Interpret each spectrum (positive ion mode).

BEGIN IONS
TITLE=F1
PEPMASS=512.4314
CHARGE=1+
283.263 100 C18H35O2+
256.263 89 C16H34NO+
311.295 53 C20H39O2+
459.383 39 C30H51O3+ loss of 2 H2O + NH3
441.373 36 C30H49O2+ loss of H9NO3
477.395 33 C30H53O4+ loss of H2O + NH3
95.086 25 C7H11+
81.070 24 C6H9+
431.387 23 C29H51O2+ loss of CH7NO3
97.101 22 C7H13+
83.086 21 C6H11+
109.101 20 C8H13+
89.060 19
377.344 16
END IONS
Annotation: Best ion formula, uncertain: C30H58NO5+. (p = 0.85). Observed at 6.9 min.

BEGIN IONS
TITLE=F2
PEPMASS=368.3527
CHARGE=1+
350.342 100 C23H44NO+ loss of H2O
368.352 16 C23H46NO2+ precursor
210.185 12 C13H24NO+
196.170 10 C12H22NO+
224.201 9 C14H26NO+
294.279 7 C19H36NO+ loss of C4H10O
238.217 6 C15H28NO+
83.086 6 C6H11+
97.101 5 C7H13+
182.154 5 C11H20NO+
252.232 4 C16H30NO+
END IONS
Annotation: Ion C23H46NO2+, likely [M+H]+ of C23H45NO2; structure open. (p = 0.87). Observed at 6.9 min.

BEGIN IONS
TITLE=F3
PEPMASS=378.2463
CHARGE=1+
360.236 100 C22H34NOS+ loss of H2O
342.225 66 C22H32NS+ loss of 2 H2O
378.247 16 C22H36NO2S+ precursor
152.053 10 C8H10NS+
95.086 10 C7H11+
81.070 10 C6H9+
332.241 9 C21H34NS+ loss of CH2O2
166.069 6 C9H12NS+
126.037 6 C6H8NS+
109.101 5 C8H13+
END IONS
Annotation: Best ion formula, uncertain: C22H36NO2S+. (p = 0.69). Observed at 7.0 min.

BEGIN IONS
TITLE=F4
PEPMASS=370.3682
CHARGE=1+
132.138 100 C7H18NO+
370.368 35 C23H48NO2+ precursor
114.128 18 C7H16N+
83.086 8 C6H11+
270.279 5 C17H36NO+
END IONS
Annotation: The ion is C23H48NO2+. (p = 0.99). Observed at 7.1 min.

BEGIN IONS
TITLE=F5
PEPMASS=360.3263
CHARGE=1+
105.070 100 C8H9+
360.326 86 C24H42NO+ precursor
122.097 78 C8H12N+
342.227 5
95.086 4 C7H11+
163.076 4
END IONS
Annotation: Ion C24H42NO+, likely [M+H]+ of C24H41NO; structure open. Class: Fatty Acyls. (p = 1.00). Observed at 7.1 min.
Ranked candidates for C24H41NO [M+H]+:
- C16 0 N-Acyl 2-phenylethylamine, CCCCCCCCCCCCCCCC(=O)NCCc1ccccc1, p=30%
- none of these, p=70%

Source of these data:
Sample origin: Homo sapiens
Acquired on: Q Exactive
Preparation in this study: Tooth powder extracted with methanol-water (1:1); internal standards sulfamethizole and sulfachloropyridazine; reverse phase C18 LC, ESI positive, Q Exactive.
Material: tooth powder
Clinical group: no disease reported
Extract: methanol-water (1:1)
Method: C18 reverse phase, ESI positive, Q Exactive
Dataset: phase2 1000 teeth
Tags: Teeth, Stains
